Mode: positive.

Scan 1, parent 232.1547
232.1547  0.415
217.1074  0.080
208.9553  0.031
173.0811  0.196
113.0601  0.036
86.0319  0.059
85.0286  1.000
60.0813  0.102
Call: CAR 4:0, C11H21NO4, [M+H]+ (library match). Class: acylcarnitine. tR 0.7 min.
Peak assignments: m/z 60.0813 C3H10N+ loss of C8H12O4; m/z 85.0286 C4H5O2+ loss of C7H17NO2; m/z 173.0811 C8H13O4+ loss of C3H9N; m/z 232.1547 precursor

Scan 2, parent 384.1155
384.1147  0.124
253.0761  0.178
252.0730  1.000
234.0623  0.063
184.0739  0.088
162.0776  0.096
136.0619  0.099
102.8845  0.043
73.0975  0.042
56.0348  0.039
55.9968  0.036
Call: Tentative: S-N6-succinyladenosine (C14H17N5O8, [M+H]+), O=C(O)CC(Nc1ncnc2c1ncn2C1OC(CO)C(O)C1O)C(=O)O, or a close isomer. Belongs to Nucleosides, nucleotides, and analogues > Purine nucleosides. tR 0.7 min.
Peak assignments: m/z 136.0619 C5H6N5+; m/z 162.0776 C7H8N5+; m/z 252.0730 C9H10N5O4+ loss of C5H8O4; m/z 384.1147 precursor

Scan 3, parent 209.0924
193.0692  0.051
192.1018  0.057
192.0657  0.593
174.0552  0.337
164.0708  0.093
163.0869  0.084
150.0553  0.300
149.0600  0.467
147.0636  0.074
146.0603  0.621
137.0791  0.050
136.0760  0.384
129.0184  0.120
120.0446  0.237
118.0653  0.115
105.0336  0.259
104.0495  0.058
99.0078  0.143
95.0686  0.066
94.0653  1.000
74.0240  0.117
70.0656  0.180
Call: Tentative: Kynurenine (C10H12N2O3, [M+H]+), C(C(=O)c1ccccc1N)C(N)C(=O)O, or a close isomer. Compound class: Organic oxygen compounds / Organooxygen compounds. tR 0.5 min.
Peak assignments: m/z 74.0240 C2H4NO2+ loss of C8H9NO; m/z 94.0653 C6H8N+ loss of C4H5NO3; m/z 99.0078 C4H3O3+ loss of C6H10N2; m/z 104.0495 C7H6N+ loss of C3H7NO3; m/z 118.0653 C8H8N+ loss of C2H5NO3; m/z 120.0446 C7H6NO+ loss of C3H7NO2; m/z 136.0760 C8H10NO+ loss of C2H3NO2; m/z 146.0603 C9H8NO+ loss of CH5NO2; m/z 150.0553 C8H8NO2+ loss of C2H5NO; m/z 163.0869 C9H11N2O+ loss of CH2O2; m/z 164.0708 C9H10NO2+ loss of CH3NO; m/z 174.0552 C10H8NO2+ loss of H2O + NH3; m/z 192.0657 C10H10NO3+ loss of NH3

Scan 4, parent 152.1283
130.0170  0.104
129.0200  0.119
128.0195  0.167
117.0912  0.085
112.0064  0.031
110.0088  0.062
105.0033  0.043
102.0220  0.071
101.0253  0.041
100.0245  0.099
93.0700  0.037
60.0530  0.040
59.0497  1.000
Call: C6H18NO3+; most likely C6H14O3 as [M+NH4]+. No structure assigned. Likely class: Organooxygen compounds. (p = 0.94). tR 0.6 min.
Peak assignments: m/z 59.0497 C3H7O+ loss of C3H11NO2; m/z 117.0912 C6H13O2+ loss of H2O + NH3
Candidates for C6H14O3 [M+NH4]+, with the chance of each: 0.11 poly(propylene glycol) macromolecule, CC(O)COC(C)CO; 0.07 1,1'-oxydi-2-propanol, CC(O)COCC(C)O; 0.82 not listed

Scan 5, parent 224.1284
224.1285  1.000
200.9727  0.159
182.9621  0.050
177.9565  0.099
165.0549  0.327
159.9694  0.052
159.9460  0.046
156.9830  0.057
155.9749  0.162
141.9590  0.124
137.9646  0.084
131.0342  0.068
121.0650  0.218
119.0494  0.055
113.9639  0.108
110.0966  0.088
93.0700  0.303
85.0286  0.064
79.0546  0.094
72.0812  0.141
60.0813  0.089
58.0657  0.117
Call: Composition C12H18NO3+; not identified further. (p = 1.00). tR 0.6 min.
Peak assignments: m/z 58.0657 C3H8N+ loss of C9H10O3; m/z 60.0813 C3H10N+ loss of C9H8O3; m/z 72.0812 C4H10N+ loss of C8H8O3; m/z 79.0546 C6H7+ loss of C6H11NO3; m/z 85.0286 C4H5O2+ loss of C8H13NO; m/z 93.0700 C7H9+ loss of C5H9NO3; m/z 110.0966 C7H12N+ loss of C5H6O3; m/z 119.0494 C8H7O+ loss of C4H11NO2; m/z 121.0650 C8H9O+ loss of C4H9NO2; m/z 165.0549 C9H9O3+ loss of C3H9N; m/z 224.1285 precursor

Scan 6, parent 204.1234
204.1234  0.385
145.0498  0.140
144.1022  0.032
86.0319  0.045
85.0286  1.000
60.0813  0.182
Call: C9H18NO4, seen as [M]+. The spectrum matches Acetylcarnitine, CC(=O)OC(CC(=O)O)C[N+](C)(C)C (MSI level 2). Belongs to Lipids and lipid-like molecules > Fatty Acyls. tR 0.3 min.
Peak assignments: m/z 60.0813 C3H10N+ protonated trimethylamine; m/z 85.0286 C4H5O2+ acylcarnitine marker; m/z 144.1022 C7H14NO2+ loss of C2H4O2; m/z 145.0498 C6H9O4+ from *CC(CC(=O)O)OC(C)=O; m/z 204.1234 precursor

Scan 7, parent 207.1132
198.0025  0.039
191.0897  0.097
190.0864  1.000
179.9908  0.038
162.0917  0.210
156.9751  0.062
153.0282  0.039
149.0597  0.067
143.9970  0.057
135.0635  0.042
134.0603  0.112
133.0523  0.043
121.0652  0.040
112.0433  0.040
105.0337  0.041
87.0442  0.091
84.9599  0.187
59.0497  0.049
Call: Composition C11H15N2O2+; not identified further. (p = 1.00). tR 0.7 min.
Peak assignments: m/z 59.0497 C3H7O+ loss of C8H8N2O; m/z 87.0442 C4H7O2+ loss of C7H8N2; m/z 105.0337 C7H5O+ loss of C4H10N2O; m/z 121.0652 C8H9O+ loss of C3H6N2O; m/z 134.0603 C8H8NO+ loss of C3H7NO; m/z 149.0597 C9H9O2+ loss of C2H6N2; m/z 162.0917 C10H12NO+ loss of CH3NO; m/z 190.0864 C11H12NO2+ loss of NH3

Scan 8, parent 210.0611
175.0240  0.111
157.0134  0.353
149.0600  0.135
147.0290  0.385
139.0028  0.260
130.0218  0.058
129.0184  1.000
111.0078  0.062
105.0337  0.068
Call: C6H8O7, seen as [M+NH4]+. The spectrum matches Citric acid, O=C(O)CC(O)(CC(=O)O)C(=O)O (MSI level 2). Compound class: Organic acids and derivatives > Carboxylic acids and derivatives. tR 0.3 min.
Peak assignments: m/z 111.0078 C5H3O3+ loss of CH9NO4; m/z 129.0184 C5H5O4+ loss of CH7NO3; m/z 147.0290 C5H7O5+ loss of CH5NO2; m/z 157.0134 C6H5O5+ loss of 2 H2O + NH3; m/z 175.0240 C6H7O6+ loss of H2O + NH3

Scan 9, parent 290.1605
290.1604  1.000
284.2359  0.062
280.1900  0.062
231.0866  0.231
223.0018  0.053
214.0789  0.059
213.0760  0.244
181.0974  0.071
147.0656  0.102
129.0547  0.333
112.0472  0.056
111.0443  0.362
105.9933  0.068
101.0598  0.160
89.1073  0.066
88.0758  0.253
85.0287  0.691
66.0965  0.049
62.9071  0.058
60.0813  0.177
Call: Level 3: CAR 6:1;O2 | C13H23NO6 | [M+H]+. tR 0.5 min.
Peak assignments: m/z 60.0813 C3H10N+; m/z 85.0287 C4H5O2+; m/z 88.0758 C4H10NO+; m/z 101.0598 C5H9O2+ loss of C8H15NO4; m/z 111.0443 C6H7O2+ loss of C7H17NO4; m/z 129.0547 C6H9O3+ loss of C7H15NO3; m/z 147.0656 C6H11O4+ loss of C7H13NO2; m/z 213.0760 C10H13O5+ loss of C3H11NO; m/z 231.0866 C10H15O6+ loss of C3H9N; m/z 290.1604 precursor

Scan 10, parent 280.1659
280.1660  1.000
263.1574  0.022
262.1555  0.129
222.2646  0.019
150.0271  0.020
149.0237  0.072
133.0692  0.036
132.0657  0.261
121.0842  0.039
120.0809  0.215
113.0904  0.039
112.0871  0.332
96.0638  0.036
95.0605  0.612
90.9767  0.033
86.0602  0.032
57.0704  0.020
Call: C14H22N3O3+; most likely C14H21N3O3 as [M+H]+. No structure assigned. (p = 0.90). tR 0.8 min.
Peak assignments: m/z 86.0602 C4H8NO+ loss of C10H14N2O2; m/z 95.0605 C5H7N2+ loss of C9H15NO3; m/z 112.0871 C5H10N3+ loss of C9H12O3; m/z 120.0809 C8H10N+ loss of C6H12N2O3; m/z 132.0657 C5H10NO3+ loss of C9H12N2; m/z 149.0237 C8H5O3+ loss of C6H17N3; m/z 262.1555 C14H20N3O2+ loss of H2O; m/z 280.1660 precursor
Candidates for C14H21N3O3 [M+H]+, with the chance of each: 0.15 O=C(O)CC1(CC(=O)NCCc2cnc[nH]2)CCCC1; 0.85 not listed

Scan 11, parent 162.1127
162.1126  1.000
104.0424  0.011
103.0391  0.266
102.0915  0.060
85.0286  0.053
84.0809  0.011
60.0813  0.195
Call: Composition C7H16NO3+; not identified further. (p = 1.00). tR 0.3 min.
Peak assignments: m/z 60.0813 C3H10N+ loss of C4H6O3; m/z 84.0809 C5H10N+ loss of C2H6O3; m/z 85.0286 C4H5O2+ loss of C3H11NO; m/z 102.0915 C5H12NO+ loss of C2H4O2; m/z 103.0391 C4H7O3+ loss of C3H9N; m/z 162.1126 precursor

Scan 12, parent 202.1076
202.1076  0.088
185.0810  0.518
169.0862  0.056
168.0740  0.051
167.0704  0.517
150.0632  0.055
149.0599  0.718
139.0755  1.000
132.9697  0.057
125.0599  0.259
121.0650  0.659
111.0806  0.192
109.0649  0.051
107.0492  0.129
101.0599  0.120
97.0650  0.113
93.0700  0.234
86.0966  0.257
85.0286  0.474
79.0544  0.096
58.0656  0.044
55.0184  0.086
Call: Composition C9H16NO4+; not identified further. (p = 1.00). tR 0.7 min.
Peak assignments: m/z 55.0184 C3H3O+ loss of C6H13NO3; m/z 79.0544 C6H7+ loss of C3H9NO4; m/z 85.0286 C4H5O2+ loss of C5H11NO2; m/z 93.0700 C7H9+ loss of C2H7NO4; m/z 97.0650 C6H9O+ loss of C3H7NO3; m/z 101.0599 C5H9O2+ loss of C4H7NO2; m/z 107.0492 C7H7O+ loss of C2H9NO3; m/z 109.0649 C7H9O+ loss of C2H7NO3; m/z 111.0806 C7H11O+ loss of C2H5NO3; m/z 121.0650 C8H9O+ loss of CH7NO3; m/z 125.0599 C7H9O2+ loss of C2H7NO2; m/z 139.0755 C8H11O2+ loss of CH5NO2; m/z 149.0599 C9H9O2+ loss of 2 H2O + NH3; m/z 167.0704 C9H11O3+ loss of H2O + NH3; m/z 185.0810 C9H13O4+ loss of NH3; m/z 202.1076 precursor

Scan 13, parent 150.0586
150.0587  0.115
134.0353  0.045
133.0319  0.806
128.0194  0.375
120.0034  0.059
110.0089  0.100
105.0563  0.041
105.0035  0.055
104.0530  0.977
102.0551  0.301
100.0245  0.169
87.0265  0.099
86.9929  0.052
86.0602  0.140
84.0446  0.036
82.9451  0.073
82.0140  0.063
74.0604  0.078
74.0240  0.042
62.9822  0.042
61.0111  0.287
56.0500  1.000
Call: Level 3: C5H11NO2S | [M+H]+ | Methionine or isomer | CSCCC(N)C(=O)O. Compound class: Carboxylic acids and derivatives. tR 0.3 min.
Peak assignments: m/z 56.0500 C3H6N+ loss of C2H6O2S; m/z 61.0111 C2H5S+ loss of C3H7NO2; m/z 74.0240 C2H4NO2+ loss of C3H8S; m/z 74.0604 C3H8NO+ loss of C2H4OS; m/z 84.0446 C4H6NO+ loss of CH6OS; m/z 87.0265 C4H7S+ loss of CH5NO2; m/z 102.0551 C4H8NO2+ loss of CH4S; m/z 104.0530 C4H10NS+ loss of CH2O2; m/z 133.0319 C5H9O2S+ loss of NH3; m/z 150.0587 precursor

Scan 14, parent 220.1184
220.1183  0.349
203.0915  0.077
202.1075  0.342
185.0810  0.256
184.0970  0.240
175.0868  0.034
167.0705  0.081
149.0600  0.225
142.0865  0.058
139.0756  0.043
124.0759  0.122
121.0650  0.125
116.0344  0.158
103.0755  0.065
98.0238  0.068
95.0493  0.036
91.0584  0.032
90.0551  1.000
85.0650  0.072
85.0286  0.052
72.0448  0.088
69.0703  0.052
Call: Composition C9H18NO5+; not identified further. (p = 1.00). tR 0.5 min.
Peak assignments: m/z 69.0703 C5H9+ loss of C4H9NO5; m/z 72.0448 C3H6NO+ loss of C6H12O4; m/z 85.0286 C4H5O2+ loss of C5H13NO3; m/z 85.0650 C5H9O+ loss of C4H9NO4; m/z 90.0551 C3H8NO2+ loss of C6H10O3; m/z 98.0238 C4H4NO2+ loss of C5H14O3; m/z 103.0755 C5H11O2+ loss of C4H7NO3; m/z 116.0344 C4H6NO3+ loss of C5H12O2; m/z 121.0650 C8H9O+ loss of CH9NO4; m/z 124.0759 C7H10NO+ loss of C2H8O4; m/z 139.0756 C8H11O2+ loss of CH7NO3; m/z 142.0865 C7H12NO2+ loss of C2H6O3; m/z 149.0600 C9H9O2+ loss of H9NO3; m/z 167.0705 C9H11O3+ loss of 2 H2O + NH3; m/z 184.0970 C9H14NO3+ loss of 2 H2O; m/z 185.0810 C9H13O4+ loss of H2O + NH3; m/z 202.1075 C9H16NO4+ loss of H2O; m/z 203.0915 C9H15O5+ loss of NH3; m/z 220.1183 precursor

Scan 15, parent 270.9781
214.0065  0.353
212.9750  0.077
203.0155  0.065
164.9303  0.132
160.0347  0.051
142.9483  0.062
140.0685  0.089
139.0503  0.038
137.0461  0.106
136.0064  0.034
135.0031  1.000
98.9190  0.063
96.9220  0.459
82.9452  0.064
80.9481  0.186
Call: Unassigned. tR 0.3 min.

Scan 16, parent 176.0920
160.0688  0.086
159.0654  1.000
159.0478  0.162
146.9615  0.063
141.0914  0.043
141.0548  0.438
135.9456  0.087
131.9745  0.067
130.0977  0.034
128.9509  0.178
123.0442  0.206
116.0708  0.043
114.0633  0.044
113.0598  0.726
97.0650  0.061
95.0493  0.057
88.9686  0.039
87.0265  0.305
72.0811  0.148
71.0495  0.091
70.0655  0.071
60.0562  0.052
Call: C7H14NO4+; most likely C7H10O4 as [M+NH4]+. No structure assigned. (p = 0.99). tR 0.6 min.
Peak assignments: m/z 71.0495 C4H7O+ loss of C3H7NO3; m/z 95.0493 C6H7O+ loss of CH7NO3; m/z 97.0650 C6H9O+ loss of CH5NO3; m/z 113.0598 C6H9O2+ loss of CH5NO2; m/z 123.0442 C7H7O2+ loss of 2 H2O + NH3; m/z 141.0548 C7H9O3+ loss of H2O + NH3; m/z 159.0654 C7H11O4+ loss of NH3

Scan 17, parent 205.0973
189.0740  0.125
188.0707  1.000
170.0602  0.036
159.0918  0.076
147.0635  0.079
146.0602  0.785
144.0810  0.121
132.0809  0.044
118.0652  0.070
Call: [M+H]+, C11H12N2O2, NC(Cc1c[nH]c2ccccc12)C(=O)O, Tryptophan [level 2] Ambiguous: O=C(O)CNCc1c[nH]c2ccccc12 fits too. (Indoles and derivatives). tR 0.9 min.
Peak assignments: m/z 118.0652 C8H8N+ loss of C3H5NO2; m/z 132.0809 C9H10N+ loss of C2H3NO2; m/z 144.0810 C10H10N+ loss of CH3NO2; m/z 146.0602 C9H8NO+ loss of C2H5NO; m/z 159.0918 C10H11N2+ loss of CH2O2; m/z 170.0602 C11H8NO+ loss of H2O + NH3; m/z 188.0707 C11H10NO2+ loss of NH3

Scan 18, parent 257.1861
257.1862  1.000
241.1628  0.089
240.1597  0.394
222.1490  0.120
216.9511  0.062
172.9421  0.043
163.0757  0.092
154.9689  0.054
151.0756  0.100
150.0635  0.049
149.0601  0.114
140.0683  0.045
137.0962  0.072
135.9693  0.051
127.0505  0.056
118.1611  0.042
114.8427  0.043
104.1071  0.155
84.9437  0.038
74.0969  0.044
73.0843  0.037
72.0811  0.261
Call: Composition C13H25N2O3+; not identified further. (p = 0.92). tR 0.7 min.
Peak assignments: m/z 72.0811 C4H10N+ loss of C9H15NO3; m/z 74.0969 C4H12N+ loss of C9H13NO3; m/z 104.1071 C5H14NO+ loss of C8H11NO2; m/z 127.0505 C5H7N2O2+ loss of C8H18O; m/z 137.0962 C9H13O+ loss of C4H12N2O2; m/z 222.1490 C13H20NO2+ loss of H2O + NH3; m/z 240.1597 C13H22NO3+ loss of NH3; m/z 257.1862 precursor

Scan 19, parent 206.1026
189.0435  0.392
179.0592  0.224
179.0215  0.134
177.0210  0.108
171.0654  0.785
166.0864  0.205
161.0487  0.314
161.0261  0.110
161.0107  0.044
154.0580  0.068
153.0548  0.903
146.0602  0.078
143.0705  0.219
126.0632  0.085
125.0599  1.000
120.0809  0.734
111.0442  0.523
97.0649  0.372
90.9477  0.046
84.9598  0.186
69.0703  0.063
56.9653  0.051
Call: C8H16NO5+; most likely C8H12O5 as [M+NH4]+. No structure assigned. (p = 0.99). tR 0.5 min.
Peak assignments: m/z 69.0703 C5H9+ loss of C3H7NO5; m/z 97.0649 C6H9O+ loss of C2H7NO4; m/z 111.0442 C6H7O2+ loss of C2H9NO3; m/z 125.0599 C7H9O2+ loss of CH7NO3; m/z 143.0705 C7H11O3+ loss of CH5NO2; m/z 153.0548 C8H9O3+ loss of 2 H2O + NH3; m/z 171.0654 C8H11O4+ loss of H2O + NH3

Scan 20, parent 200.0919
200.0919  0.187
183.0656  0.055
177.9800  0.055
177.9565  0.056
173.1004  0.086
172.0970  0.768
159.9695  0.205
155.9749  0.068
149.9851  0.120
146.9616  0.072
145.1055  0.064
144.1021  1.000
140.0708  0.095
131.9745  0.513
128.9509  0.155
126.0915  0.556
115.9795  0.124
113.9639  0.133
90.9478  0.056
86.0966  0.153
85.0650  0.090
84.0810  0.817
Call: Composition C9H14NO4+; not identified further. (p = 0.99). tR 0.4 min.
Peak assignments: m/z 84.0810 C5H10N+ loss of C4H4O4; m/z 85.0650 C5H9O+ loss of C4H5NO3; m/z 86.0966 C5H12N+ loss of C4H2O4; m/z 126.0915 C7H12NO+ loss of C2H2O3; m/z 140.0708 C7H10NO2+ loss of C2H4O2; m/z 144.1021 C7H14NO2+ loss of C2O2; m/z 172.0970 C8H14NO3+ loss of CO; m/z 183.0656 C9H11O4+ loss of NH3; m/z 200.0919 precursor
Candidates for C9H13NO4 [M+H]+, with the chance of each: 0.16 1-(2-oxopropanoyl)piperidine-2-carboxylic acid, CC(=O)C(=O)N1CCCCC1C(=O)O; 0.84 not listed

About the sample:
Sample origin: Mus musculus
Acquired on: Q Exactive
Study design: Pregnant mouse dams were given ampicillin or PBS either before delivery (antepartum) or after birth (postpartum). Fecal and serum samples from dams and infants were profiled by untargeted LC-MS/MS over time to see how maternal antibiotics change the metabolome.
Method: C18 positive mode DDA Q Exactive
Material: serum
Project: Maternal Infant Mouse Antibiotics
Keywords: antibiotics, milk
Accession: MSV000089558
